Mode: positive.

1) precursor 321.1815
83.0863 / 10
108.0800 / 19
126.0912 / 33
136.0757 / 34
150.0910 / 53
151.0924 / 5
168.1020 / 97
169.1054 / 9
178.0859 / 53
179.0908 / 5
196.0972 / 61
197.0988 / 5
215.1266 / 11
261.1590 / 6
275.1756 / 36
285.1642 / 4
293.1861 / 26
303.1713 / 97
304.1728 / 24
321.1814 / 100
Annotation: Ion C17H25N2O4+, likely [M+H]+ of C17H24N2O4; structure open. Estimated probability 0.91. tR 3.7 min.
Fragment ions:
- 83.0863 C6H11+
- 108.0800 C7H10N+
- 126.0912 C7H12NO+
- 136.0757 C8H10NO+
- 150.0910 C9H12NO+
- 168.1020 C9H14NO2+
- 178.0859 C10H12NO2+
- 196.0972 C10H14NO3+
- 215.1266 C11H19O4+
- 261.1590 C15H21N2O2+ loss of C2H4O2
- 275.1756 C16H23N2O2+ loss of CH2O2
- 293.1861 C16H25N2O3+ loss of CO
- 303.1713 C17H23N2O3+ loss of H2O
- 321.1814 precursor

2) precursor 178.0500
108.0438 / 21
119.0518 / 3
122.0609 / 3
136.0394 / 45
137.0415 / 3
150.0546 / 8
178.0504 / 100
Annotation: Best structure, with high confidence: N-Acetyl Mesalazine, CC(=O)Nc1ccc(O)c(C(=O)O)c1 (C9H9NO4, [M+H-H2O]+). Likely class: Benzene and substituted derivatives. Estimated probability 0.91. tR 2.4 min.
Ranked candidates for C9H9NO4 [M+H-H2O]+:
- 0.91 N-Acetyl Mesalazine, CC(=O)Nc1ccc(O)c(C(=O)O)c1
- 0.09 other
Fragment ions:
- 108.0438 C6H6NO+ loss of C3H2O2
- 136.0394 C7H6NO2+ loss of C2H2O
- 150.0546 C8H8NO2+ loss of CO
- 178.0504 precursor

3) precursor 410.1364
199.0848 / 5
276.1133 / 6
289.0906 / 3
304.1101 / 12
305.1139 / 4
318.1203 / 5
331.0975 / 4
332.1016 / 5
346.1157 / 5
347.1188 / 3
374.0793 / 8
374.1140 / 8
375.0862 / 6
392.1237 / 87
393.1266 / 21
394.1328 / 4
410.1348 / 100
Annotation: The ion is best explained as C19H17FN7O3+. tR 3.2 min.
Fragment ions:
- 304.1101 C15H15FN3O3+
- 374.1140 C19H13FN7O+ loss of 2 H2O
- 392.1237 C19H15FN7O2+ loss of H2O
- 410.1348 precursor

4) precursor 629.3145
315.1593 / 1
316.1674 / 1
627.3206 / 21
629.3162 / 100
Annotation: No annotation. tR 3.1 min.

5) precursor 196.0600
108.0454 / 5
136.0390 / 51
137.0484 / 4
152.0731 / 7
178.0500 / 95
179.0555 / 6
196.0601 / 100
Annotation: Composition C9H10NO4+; not identified further. Estimated probability 1.00. tR 2.4 min.
Fragment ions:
- 136.0390 C7H6NO2+ loss of C2H4O2
- 178.0500 C9H8NO3+ loss of H2O
- 196.0601 precursor

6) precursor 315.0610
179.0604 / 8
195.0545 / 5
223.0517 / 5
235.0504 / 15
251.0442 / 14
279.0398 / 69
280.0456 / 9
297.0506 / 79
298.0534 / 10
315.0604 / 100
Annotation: Ion C15H11N2O6+, likely [M+H]+ of C15H10N2O6; structure open. Estimated probability 0.99. tR 2.3 min.
Fragment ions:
- 179.0604 C12H7N2+
- 195.0545 C12H7N2O+
- 297.0506 C15H9N2O5+ loss of H2O
- 315.0604 precursor

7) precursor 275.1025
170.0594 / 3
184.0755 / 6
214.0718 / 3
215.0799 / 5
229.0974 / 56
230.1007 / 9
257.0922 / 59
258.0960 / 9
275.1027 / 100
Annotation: Ion C14H15N2O4+, likely [M+H]+ of C14H14N2O4; structure open. Estimated probability 0.93. tR 3.0 min.
Ranked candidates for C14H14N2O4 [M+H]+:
- 0.10 CC(=O)c1[nH]c2c(c1CO)C(=O)C(N1CC1)=C(C)C2=O
- 0.06 Cn1c(C=CCO)c(O)c2c1C(=O)C=C(N1CC1)C2=O
- 0.84 other
Fragment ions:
- 170.0594 C11H8NO+
- 184.0755 C12H10NO+ loss of C2H5NO3
- 215.0799 C12H11N2O2+ loss of C2H4O2
- 229.0974 C13H13N2O2+ loss of CH2O2
- 257.0922 C14H13N2O3+ loss of H2O
- 275.1027 precursor

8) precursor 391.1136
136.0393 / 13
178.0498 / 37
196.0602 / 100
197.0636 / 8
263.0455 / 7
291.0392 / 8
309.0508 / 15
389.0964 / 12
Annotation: Composition C18H19N2O8+; not identified further. Likely class: Benzene and substituted derivatives. Estimated probability 1.00. tR 2.4 min.
Fragment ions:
- 136.0393 C7H6NO2+
- 178.0498 C9H8NO3+
- 196.0602 C9H10NO4+
- 309.0508 C16H9N2O5+ loss of C2H10O3

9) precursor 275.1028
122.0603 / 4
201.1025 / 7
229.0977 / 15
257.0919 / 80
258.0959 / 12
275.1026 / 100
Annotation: Ion C14H15N2O4+, likely [M+H]+ of C14H14N2O4; structure open. Likely class: Pyridines and derivatives. Estimated probability 0.96. tR 3.9 min.
Fragment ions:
- 122.0603 C7H8NO+
- 201.1025 C12H13N2O+ loss of C2H2O3
- 229.0977 C13H13N2O2+ loss of CH2O2
- 257.0919 C14H13N2O3+ loss of H2O
- 275.1026 precursor

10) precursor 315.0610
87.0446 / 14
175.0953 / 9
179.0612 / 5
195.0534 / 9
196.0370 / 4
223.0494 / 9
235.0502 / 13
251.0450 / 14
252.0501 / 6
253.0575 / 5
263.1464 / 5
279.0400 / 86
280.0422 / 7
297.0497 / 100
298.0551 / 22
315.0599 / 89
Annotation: Ion C15H11N2O6+, likely [M+H]+ of C15H10N2O6; structure open. Estimated probability 0.96. tR 2.3 min.
Fragment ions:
- 179.0612 C12H7N2+
- 223.0494 C13H7N2O2+ loss of C2H4O4
- 297.0497 C15H9N2O5+ loss of H2O
- 315.0599 precursor

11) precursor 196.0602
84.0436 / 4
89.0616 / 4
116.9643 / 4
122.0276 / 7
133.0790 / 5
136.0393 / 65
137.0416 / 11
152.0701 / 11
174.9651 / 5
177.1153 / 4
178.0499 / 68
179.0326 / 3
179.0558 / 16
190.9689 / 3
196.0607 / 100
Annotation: Composition C9H10NO4+; not identified further. Estimated probability 1.00. tR 2.3 min.
Fragment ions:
- 84.0436 C4H6NO+
- 136.0393 C7H6NO2+ loss of C2H4O2
- 152.0701 C8H10NO2+ loss of CO2
- 178.0499 C9H8NO3+ loss of H2O
- 179.0326 C9H7O4+ loss of NH3
- 196.0607 precursor

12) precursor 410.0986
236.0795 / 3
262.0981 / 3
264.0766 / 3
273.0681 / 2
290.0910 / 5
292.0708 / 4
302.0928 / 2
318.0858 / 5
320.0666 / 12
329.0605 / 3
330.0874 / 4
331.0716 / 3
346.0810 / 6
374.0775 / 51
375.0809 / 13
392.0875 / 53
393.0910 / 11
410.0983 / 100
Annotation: Ion C20H16N3O7+, likely [M+H]+ of C20H15N3O7; structure open. Estimated probability 0.96. tR 3.1 min.
Fragment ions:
- 264.0766 C15H10N3O2+
- 290.0910 C17H12N3O2+
- 292.0708 C16H10N3O3+
- 302.0928 C18H12N3O2+
- 318.0858 C18H12N3O3+ loss of C2H4O4
- 320.0666 C17H10N3O4+ loss of C3H6O3
- 330.0874 C19H12N3O3+ loss of CH4O4
- 331.0716 C19H11N2O4+ loss of CH5NO3
- 346.0810 C19H12N3O4+ loss of CH2O2 + H2O
- 374.0775 C20H12N3O5+ loss of 2 H2O
- 392.0875 C20H14N3O6+ loss of H2O
- 410.0983 precursor

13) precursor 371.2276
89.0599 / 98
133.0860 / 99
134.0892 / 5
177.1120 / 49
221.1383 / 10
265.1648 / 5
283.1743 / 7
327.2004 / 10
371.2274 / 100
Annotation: Composition C16H35O9+; not identified further. Likely class: Organooxygen compounds. Estimated probability 0.99. tR 2.7 min.
Fragment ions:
- 89.0599 C4H9O2+
- 177.1120 C8H17O4+
- 221.1383 C10H21O5+
- 265.1648 C12H25O6+
- 283.1743 C12H27O7+ loss of C4H8O2
- 327.2004 C14H31O8+ loss of C2H4O
- 371.2274 precursor

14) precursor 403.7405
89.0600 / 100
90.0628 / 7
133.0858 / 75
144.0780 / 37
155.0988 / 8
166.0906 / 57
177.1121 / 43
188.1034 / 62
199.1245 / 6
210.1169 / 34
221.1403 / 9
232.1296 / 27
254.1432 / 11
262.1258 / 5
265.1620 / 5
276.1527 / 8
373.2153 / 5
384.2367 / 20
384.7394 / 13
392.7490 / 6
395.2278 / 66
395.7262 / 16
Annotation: Unassigned. tR 3.4 min.

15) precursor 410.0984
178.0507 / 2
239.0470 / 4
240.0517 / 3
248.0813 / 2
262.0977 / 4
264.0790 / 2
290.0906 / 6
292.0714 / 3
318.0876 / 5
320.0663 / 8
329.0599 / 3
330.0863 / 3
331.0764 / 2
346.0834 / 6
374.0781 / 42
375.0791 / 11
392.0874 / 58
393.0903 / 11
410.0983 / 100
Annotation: Ion C20H16N3O7+, likely [M+H]+ of C20H15N3O7; structure open. Estimated probability 0.93. tR 3.2 min.
Fragment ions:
- 248.0813 C15H10N3O+
- 262.0977 C16H12N3O+
- 290.0906 C17H12N3O2+
- 292.0714 C16H10N3O3+
- 318.0876 C18H12N3O3+ loss of C2H4O4
- 320.0663 C17H10N3O4+ loss of C3H6O3
- 330.0863 C19H12N3O3+ loss of CH4O4
- 346.0834 C19H12N3O4+ loss of CH2O2 + H2O
- 374.0781 C20H12N3O5+ loss of 2 H2O
- 392.0874 C20H14N3O6+ loss of H2O
- 410.0983 precursor

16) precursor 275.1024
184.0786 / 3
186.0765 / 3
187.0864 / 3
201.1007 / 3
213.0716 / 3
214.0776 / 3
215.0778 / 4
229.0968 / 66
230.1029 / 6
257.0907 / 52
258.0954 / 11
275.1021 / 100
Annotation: Ion C14H15N2O4+, likely [M+H]+ of C14H14N2O4; structure open. Estimated probability 0.93. tR 3.0 min.
Ranked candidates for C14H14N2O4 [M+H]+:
- 0.10 CC(=O)c1[nH]c2c(c1CO)C(=O)C(N1CC1)=C(C)C2=O
- 0.06 Cn1c(C=CCO)c(O)c2c1C(=O)C=C(N1CC1)C2=O
- 0.84 other
Fragment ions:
- 186.0765 C8H12NO4+ loss of C6H3N
- 187.0864 C11H11N2O+ loss of C3H4O3
- 201.1007 C12H13N2O+ loss of C2H2O3
- 229.0968 C13H13N2O2+ loss of CH2O2
- 257.0907 C14H13N2O3+ loss of H2O
- 275.1021 precursor

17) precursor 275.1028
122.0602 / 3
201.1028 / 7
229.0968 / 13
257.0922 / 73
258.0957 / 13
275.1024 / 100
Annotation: Ion C14H15N2O4+, likely [M+H]+ of C14H14N2O4; structure open. Likely class: Pyridines and derivatives. Estimated probability 0.96. tR 3.9 min.
Fragment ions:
- 122.0602 C7H8NO+
- 201.1028 C12H13N2O+ loss of C2H2O3
- 229.0968 C13H13N2O2+ loss of CH2O2
- 257.0922 C14H13N2O3+ loss of H2O
- 275.1024 precursor

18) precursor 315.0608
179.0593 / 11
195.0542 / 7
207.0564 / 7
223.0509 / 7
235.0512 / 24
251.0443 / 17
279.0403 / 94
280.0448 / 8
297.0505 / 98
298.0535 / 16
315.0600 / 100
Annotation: Ion C15H11N2O6+, likely [M+H]+ of C15H10N2O6; structure open. Estimated probability 0.98. tR 2.4 min.
Fragment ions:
- 179.0593 C12H7N2+
- 195.0542 C12H7N2O+
- 223.0509 C13H7N2O2+ loss of C2H4O4
- 297.0505 C15H9N2O5+ loss of H2O
- 315.0600 precursor

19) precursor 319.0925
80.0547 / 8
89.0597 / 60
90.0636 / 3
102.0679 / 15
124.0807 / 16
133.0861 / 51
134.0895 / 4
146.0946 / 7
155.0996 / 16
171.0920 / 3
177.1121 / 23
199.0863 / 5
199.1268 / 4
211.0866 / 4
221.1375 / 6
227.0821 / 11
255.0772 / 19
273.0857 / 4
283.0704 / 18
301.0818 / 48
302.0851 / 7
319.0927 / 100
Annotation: Ion C15H15N2O6+, likely [M+H]+ of C15H14N2O6; structure open. Estimated probability 0.77. tR 3.2 min.
Fragment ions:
- 89.0597 C4H9O2+
- 171.0920 C11H11N2+
- 199.0863 C12H11N2O+
- 211.0866 C13H11N2O+
- 227.0821 C13H11N2O2+ loss of C2H4O4
- 255.0772 C14H11N2O3+ loss of CH2O2 + H2O
- 273.0857 C14H13N2O4+ loss of CH2O2
- 283.0704 C15H11N2O4+ loss of 2 H2O
- 301.0818 C15H13N2O5+ loss of H2O
- 319.0927 precursor

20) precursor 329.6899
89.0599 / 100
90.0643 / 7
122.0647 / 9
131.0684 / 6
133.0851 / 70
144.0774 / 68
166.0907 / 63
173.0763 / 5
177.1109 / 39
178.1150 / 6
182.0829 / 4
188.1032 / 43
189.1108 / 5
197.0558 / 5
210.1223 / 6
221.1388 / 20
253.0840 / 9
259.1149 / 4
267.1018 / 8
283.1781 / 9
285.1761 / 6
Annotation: Unassigned. tR 3.2 min.

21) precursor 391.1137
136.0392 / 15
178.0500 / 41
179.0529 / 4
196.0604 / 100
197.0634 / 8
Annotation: Composition C18H19N2O8+; not identified further. Likely class: Benzene and substituted derivatives. Estimated probability 1.00. tR 2.4 min.
Fragment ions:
- 136.0392 C7H6NO2+
- 178.0500 C9H8NO3+
- 196.0604 C9H10NO4+

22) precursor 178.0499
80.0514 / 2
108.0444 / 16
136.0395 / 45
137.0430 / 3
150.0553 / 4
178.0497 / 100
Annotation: Composition C9H8NO3+; not identified further. Likely class: Benzene and substituted derivatives. Estimated probability 1.00. tR 2.4 min.
Fragment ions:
- 108.0444 C6H6NO+ loss of C3H2O2
- 136.0395 C7H6NO2+ loss of C2H2O
- 150.0553 C8H8NO2+ loss of CO
- 178.0497 precursor

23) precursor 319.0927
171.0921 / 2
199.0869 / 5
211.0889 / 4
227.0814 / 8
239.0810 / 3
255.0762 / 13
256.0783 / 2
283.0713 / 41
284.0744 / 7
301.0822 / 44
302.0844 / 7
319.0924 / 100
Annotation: Ion C15H15N2O6+, likely [M+H]+ of C15H14N2O6; structure open. Estimated probability 0.98. tR 3.1 min.
Fragment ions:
- 171.0921 C11H11N2+
- 199.0869 C12H11N2O+
- 227.0814 C13H11N2O2+ loss of C2H4O4
- 239.0810 C14H11N2O2+ loss of CH4O4
- 255.0762 C14H11N2O3+ loss of CH2O2 + H2O
- 283.0713 C15H11N2O4+ loss of 2 H2O
- 301.0822 C15H13N2O5+ loss of H2O
- 319.0924 precursor

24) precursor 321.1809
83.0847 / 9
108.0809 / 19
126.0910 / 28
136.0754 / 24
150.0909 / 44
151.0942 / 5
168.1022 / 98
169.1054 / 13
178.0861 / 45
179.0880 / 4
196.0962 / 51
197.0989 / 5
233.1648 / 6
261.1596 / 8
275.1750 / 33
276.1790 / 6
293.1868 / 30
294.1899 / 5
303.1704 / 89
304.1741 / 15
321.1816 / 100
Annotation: Composition C17H25N2O4+; not identified further. Estimated probability 1.00. tR 3.6 min.
Fragment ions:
- 83.0847 C6H11+
- 108.0809 C7H10N+
- 126.0910 C7H12NO+
- 136.0754 C8H10NO+
- 150.0909 C9H12NO+
- 168.1022 C9H14NO2+
- 178.0861 C10H12NO2+
- 196.0962 C10H14NO3+
- 233.1648 C14H21N2O+ loss of C3H4O3
- 261.1596 C15H21N2O2+ loss of C2H4O2
- 275.1750 C16H23N2O2+ loss of CH2O2
- 293.1868 C16H25N2O3+ loss of CO
- 303.1704 C17H23N2O3+ loss of H2O
- 321.1816 precursor

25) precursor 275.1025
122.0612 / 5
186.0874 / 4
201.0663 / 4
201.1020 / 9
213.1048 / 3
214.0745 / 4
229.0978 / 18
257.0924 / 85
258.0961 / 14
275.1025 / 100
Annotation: Ion C14H15N2O4+, likely [M+H]+ of C14H14N2O4; structure open. Estimated probability 0.96. tR 3.8 min.
Fragment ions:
- 201.0663 C11H9N2O2+ loss of C3H6O2
- 201.1020 C12H13N2O+ loss of C2H2O3
- 229.0978 C13H13N2O2+ loss of CH2O2
- 257.0924 C14H13N2O3+ loss of H2O
- 275.1025 precursor

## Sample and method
Organism: Homo sapiens
Acquired on: maXis impact HD
Study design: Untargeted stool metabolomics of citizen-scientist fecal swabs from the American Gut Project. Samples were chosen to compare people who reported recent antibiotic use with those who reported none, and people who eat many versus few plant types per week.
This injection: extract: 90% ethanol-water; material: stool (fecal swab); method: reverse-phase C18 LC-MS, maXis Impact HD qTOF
Project: American Gut Phase 1 - Metabolomics
